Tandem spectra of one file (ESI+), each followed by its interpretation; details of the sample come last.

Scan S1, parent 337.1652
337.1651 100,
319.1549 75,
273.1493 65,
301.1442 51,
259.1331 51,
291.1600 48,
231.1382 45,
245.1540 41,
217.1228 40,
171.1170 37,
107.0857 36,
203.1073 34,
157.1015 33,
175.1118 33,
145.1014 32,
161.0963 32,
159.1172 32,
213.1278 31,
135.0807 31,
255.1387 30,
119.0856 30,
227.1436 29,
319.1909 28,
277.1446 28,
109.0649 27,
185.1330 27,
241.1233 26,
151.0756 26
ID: Peaks explained: 319.1549 C18H23O5+, 301.1442 C18H21O4+, 273.1493 C17H21O3+, 259.1331 C16H19O3+. Ion formula C18H25O6+; adduct and structure open. RT 397 s.

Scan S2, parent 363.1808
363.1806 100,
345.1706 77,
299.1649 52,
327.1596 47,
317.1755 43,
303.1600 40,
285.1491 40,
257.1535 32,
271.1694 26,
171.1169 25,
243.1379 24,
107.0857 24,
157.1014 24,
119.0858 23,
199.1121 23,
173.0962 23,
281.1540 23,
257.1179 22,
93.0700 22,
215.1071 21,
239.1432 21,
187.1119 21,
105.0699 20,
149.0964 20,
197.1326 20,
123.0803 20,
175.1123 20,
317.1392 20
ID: Peaks explained: 345.1706 C20H25O5+, 299.1649 C19H23O3+. Ion C20H27O6+, likely [M+H]+ of C20H26O6; structure open. RT 403 s.

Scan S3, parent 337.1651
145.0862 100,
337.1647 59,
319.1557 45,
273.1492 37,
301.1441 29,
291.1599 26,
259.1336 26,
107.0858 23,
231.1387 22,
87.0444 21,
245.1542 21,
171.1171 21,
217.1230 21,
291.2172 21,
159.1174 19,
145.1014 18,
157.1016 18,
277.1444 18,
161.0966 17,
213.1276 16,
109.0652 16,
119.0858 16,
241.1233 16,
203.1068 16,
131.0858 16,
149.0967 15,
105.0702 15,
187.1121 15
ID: Fragments: 301.1441 C18H21O4+, 273.1492 C17H21O3+, 145.0862 C7H13O3+. Ion C18H25O6+, likely [M+H]+ of C18H24O6; structure open. RT 406 s.

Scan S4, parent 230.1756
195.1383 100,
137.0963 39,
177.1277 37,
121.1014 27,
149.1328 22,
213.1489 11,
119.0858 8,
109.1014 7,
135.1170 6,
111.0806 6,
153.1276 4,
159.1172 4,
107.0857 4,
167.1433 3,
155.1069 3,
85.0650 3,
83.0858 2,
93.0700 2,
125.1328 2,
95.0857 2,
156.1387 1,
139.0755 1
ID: Peaks explained: 195.1383 C12H19O2+, 137.0963 C9H13O+. Ion C12H24NO3+, likely [M+NH4]+ of C12H20O3; structure open. RT 407 s.

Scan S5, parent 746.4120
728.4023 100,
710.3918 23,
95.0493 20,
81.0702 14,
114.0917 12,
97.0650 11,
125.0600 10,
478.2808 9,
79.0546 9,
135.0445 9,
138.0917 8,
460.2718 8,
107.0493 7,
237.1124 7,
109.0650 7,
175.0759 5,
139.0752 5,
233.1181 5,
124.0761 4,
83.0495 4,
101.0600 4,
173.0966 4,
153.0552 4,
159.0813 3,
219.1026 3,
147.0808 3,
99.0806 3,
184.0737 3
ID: Fragment formulas: 728.4023 C40H58NO11+, 710.3918 C40H56NO10+. Ion C40H60NO12+, likely [M+H]+ of C40H59NO12; structure open. RT 407 s.

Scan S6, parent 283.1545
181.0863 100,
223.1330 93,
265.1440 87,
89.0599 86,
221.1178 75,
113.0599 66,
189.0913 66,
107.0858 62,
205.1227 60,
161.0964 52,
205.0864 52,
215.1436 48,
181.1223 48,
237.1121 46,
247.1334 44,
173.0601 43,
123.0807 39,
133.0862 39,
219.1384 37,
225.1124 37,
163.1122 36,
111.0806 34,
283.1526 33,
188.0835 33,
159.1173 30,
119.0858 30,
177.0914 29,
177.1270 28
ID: Assigned ions: 223.1330 C13H19O3+, 181.0863 C10H13O3+. Ion formula C15H23O5+; adduct and structure open. RT 407 s.
Ranked candidates for C15H22O5 [M+H]+: artemisinin, CC1CCC2C(C)C(=O)OC3OC4(C)CCC1C32OO4 (0.08); CC1COC2OC3(C)CCC4C(C)C(=O)CC1C24OO3 (0.06); CC1CCC2C(C)C(=O)OC3OC4(C)OC4CC1C32O (0.05); CC1CCC2CC(=O)OC3(C)OC4(C)CCC1C23OO4 (0.04); something else (0.77)

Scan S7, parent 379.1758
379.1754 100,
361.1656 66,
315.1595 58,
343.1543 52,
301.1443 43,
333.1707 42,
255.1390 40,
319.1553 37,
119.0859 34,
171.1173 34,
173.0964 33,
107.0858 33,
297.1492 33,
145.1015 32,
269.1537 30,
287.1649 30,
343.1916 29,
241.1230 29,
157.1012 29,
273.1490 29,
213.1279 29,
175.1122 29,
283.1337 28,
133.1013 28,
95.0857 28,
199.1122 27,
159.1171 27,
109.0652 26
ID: Peaks explained: 361.1656 C20H25O6+, 343.1543 C20H23O5+, 315.1595 C19H23O4+. Ion C20H27O7+, likely [M+H]+ of C20H26O7; structure open. RT 408 s.

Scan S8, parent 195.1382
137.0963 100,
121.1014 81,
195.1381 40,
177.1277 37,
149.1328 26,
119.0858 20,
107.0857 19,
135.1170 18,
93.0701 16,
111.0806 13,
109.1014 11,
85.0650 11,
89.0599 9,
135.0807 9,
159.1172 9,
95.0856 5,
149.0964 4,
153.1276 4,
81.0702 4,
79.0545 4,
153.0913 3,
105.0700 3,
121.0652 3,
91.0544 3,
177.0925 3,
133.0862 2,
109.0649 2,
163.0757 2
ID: Peaks explained: 177.1277 C12H17O+, 149.1328 C11H17+, 137.0963 C9H13O+, 121.1014 C9H13+. Ion formula C12H19O2+; adduct and structure open. RT 409 s.

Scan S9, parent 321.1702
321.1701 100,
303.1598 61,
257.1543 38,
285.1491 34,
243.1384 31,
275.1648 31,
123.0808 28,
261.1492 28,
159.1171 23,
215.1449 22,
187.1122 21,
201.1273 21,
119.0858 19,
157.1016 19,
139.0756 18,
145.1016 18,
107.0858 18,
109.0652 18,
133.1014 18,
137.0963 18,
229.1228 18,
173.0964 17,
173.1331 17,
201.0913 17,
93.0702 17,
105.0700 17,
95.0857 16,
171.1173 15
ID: Peaks explained: 303.1598 C18H23O4+, 257.1543 C17H21O2+. Ion C18H25O5+, likely [M+H]+ of C18H24O5; structure open. RT 412 s.

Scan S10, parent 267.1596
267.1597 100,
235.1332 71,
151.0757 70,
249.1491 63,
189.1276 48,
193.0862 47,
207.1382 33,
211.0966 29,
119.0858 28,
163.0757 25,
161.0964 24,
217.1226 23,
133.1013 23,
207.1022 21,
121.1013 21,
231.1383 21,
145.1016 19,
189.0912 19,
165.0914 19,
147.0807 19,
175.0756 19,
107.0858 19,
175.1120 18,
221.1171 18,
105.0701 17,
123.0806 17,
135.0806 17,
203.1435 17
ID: Assigned ions: 249.1491 C15H21O3+, 235.1332 C14H19O3+, 207.1382 C13H19O2+, 193.0862 C11H13O3+, 189.1276 C13H17O+, 151.0757 C9H11O2+. Ion formula C15H23O4+; adduct and structure open. RT 412 s.

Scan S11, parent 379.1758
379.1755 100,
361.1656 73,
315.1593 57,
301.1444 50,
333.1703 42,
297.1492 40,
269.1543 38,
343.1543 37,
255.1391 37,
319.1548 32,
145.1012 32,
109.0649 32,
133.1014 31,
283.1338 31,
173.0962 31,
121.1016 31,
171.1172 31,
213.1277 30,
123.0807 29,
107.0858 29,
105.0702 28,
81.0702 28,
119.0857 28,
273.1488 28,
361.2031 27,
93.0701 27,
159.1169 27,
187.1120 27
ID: Fragment formulas: 361.1656 C20H25O6+, 315.1593 C19H23O4+, 301.1444 C18H21O4+. Ion C20H27O7+, likely [M+H]+ of C20H26O7; structure open. RT 415 s.

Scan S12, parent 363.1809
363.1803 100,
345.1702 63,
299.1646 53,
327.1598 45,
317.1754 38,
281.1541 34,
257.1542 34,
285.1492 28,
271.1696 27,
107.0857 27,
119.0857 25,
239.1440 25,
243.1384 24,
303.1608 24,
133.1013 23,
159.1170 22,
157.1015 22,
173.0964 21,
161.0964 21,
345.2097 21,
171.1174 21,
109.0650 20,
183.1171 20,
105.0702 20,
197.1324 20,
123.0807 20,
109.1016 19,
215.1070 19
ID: Peaks explained: 345.1702 C20H25O5+, 299.1646 C19H23O3+. Ion C20H27O6+, likely [M+H]+ of C20H26O6; structure open. RT 418 s.

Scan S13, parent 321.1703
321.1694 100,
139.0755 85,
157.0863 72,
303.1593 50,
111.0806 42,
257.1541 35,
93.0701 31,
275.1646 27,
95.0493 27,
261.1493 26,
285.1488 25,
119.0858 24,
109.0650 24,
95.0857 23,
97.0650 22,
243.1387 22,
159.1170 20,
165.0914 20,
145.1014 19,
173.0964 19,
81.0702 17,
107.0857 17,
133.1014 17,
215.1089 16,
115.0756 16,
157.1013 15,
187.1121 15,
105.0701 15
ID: Assigned ions: 157.0863 C8H13O3+, 139.0755 C8H11O2+. Ion formula C18H25O5+; adduct and structure open. RT 418 s.

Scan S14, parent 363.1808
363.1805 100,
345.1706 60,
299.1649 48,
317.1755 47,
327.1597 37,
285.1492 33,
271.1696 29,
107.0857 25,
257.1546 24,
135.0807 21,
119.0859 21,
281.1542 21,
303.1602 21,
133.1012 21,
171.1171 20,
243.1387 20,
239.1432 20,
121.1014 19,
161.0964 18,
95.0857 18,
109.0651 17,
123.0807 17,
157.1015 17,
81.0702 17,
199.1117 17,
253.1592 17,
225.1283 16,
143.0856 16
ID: Fragments: 345.1706 C20H25O5+, 327.1597 C20H23O4+, 317.1755 C19H25O4+, 299.1649 C19H23O3+. Ion C20H27O6+, likely [M+H]+ of C20H26O6; structure open. RT 424 s.

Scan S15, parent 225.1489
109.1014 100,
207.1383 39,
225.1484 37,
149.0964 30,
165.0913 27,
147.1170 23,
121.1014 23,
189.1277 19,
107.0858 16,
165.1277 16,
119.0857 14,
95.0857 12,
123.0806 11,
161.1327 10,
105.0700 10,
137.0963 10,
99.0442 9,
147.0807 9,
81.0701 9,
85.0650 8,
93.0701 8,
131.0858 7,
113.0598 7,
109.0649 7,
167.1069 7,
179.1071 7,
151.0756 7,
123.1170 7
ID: Assigned ions: 207.1383 C13H19O2+, 165.0913 C10H13O2+, 149.0964 C10H13O+, 109.1014 C8H13+. Ion C13H21O3+, likely [M+H]+ of C13H20O3; structure open. RT 426 s.

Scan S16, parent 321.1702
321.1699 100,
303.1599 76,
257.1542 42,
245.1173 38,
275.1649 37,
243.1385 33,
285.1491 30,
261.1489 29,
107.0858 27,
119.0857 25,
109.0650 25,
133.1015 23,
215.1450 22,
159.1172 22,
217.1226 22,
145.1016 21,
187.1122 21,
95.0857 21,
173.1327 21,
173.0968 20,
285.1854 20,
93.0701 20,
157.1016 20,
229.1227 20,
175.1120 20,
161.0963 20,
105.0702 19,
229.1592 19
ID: Peaks explained: 303.1599 C18H23O4+, 285.1491 C18H21O3+, 275.1649 C17H23O3+, 257.1542 C17H21O2+, 245.1173 C15H17O3+, 243.1385 C16H19O2+. Ion C18H25O5+, likely [M+H]+ of C18H24O5; structure open. RT 427 s.

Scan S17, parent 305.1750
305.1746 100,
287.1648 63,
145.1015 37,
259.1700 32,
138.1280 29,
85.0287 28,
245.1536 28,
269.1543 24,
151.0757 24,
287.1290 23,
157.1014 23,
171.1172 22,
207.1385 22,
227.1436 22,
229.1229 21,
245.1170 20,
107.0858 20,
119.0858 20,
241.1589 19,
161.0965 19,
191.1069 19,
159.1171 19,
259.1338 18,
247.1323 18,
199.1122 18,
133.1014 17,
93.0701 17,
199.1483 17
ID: Peaks explained: 287.1648 C18H23O3+, 259.1700 C17H23O2+, 145.1015 C11H13+, 85.0287 C4H5O2+. Ion formula C18H25O4+; adduct and structure open. RT 427 s.

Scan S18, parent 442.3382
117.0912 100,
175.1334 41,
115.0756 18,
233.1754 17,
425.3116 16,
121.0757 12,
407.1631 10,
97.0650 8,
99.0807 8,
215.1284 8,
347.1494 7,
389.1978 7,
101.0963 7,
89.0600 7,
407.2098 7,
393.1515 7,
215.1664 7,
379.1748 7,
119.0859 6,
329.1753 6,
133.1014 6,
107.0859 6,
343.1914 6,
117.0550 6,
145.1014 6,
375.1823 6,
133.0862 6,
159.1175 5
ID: Ion formula C21H48NO8+; adduct and structure open. This ion alone may not settle the call. RT 429 s.

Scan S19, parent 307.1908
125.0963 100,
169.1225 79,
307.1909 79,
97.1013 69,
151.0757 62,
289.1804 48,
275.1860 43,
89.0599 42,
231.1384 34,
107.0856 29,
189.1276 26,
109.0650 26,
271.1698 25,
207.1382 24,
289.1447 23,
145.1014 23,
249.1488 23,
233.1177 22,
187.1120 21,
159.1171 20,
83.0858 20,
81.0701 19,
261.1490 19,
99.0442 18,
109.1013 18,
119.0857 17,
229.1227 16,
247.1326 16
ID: Fragments: 289.1804 C18H25O3+, 231.1384 C15H19O2+, 169.1225 C10H17O2+, 151.0757 C9H11O2+, 125.0963 C8H13O+, 97.1013 C7H13+. Ion formula C18H27O4+; adduct and structure open. RT 430 s.

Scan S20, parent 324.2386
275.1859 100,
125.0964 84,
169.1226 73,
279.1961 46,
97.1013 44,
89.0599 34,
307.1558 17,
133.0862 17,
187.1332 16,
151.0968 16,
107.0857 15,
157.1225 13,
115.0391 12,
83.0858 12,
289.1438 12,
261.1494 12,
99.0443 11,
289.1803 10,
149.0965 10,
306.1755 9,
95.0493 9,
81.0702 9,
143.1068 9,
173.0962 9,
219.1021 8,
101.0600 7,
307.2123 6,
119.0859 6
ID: Assigned ions: 275.1859 C14H27O5+, 169.1226 C10H17O2+, 125.0964 C8H13O+, 97.1013 C7H13+. Ion C15H34NO6+, likely [M+NH4]+ of C15H30O6; structure open. RT 432 s.

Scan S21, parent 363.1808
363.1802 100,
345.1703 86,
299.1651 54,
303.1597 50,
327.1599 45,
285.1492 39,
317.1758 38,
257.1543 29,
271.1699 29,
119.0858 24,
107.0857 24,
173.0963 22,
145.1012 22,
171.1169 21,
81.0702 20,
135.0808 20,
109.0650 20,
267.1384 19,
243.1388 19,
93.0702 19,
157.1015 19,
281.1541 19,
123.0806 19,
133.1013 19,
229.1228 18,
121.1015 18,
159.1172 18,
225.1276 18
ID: Peaks explained: 345.1703 C20H25O5+, 327.1599 C20H23O4+, 317.1758 C19H25O4+, 303.1597 C18H23O4+, 299.1651 C19H23O3+, 285.1492 C18H21O3+. Ion C20H27O6+, likely [M+H]+ of C20H26O6; structure open. RT 432 s.

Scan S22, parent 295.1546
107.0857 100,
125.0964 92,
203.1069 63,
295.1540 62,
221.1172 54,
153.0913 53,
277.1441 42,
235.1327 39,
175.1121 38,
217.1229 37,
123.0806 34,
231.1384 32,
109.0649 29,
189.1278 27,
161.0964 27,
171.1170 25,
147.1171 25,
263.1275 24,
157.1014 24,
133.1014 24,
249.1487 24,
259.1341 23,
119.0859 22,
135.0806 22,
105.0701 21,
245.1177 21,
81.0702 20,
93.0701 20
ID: Fragment formulas: 125.0964 C8H13O+, 107.0857 C8H11+. Ion formula C16H23O5+; adduct and structure open. RT 433 s.

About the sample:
Source given for the study: environmental samples
MS platform: Q Exactive
Sample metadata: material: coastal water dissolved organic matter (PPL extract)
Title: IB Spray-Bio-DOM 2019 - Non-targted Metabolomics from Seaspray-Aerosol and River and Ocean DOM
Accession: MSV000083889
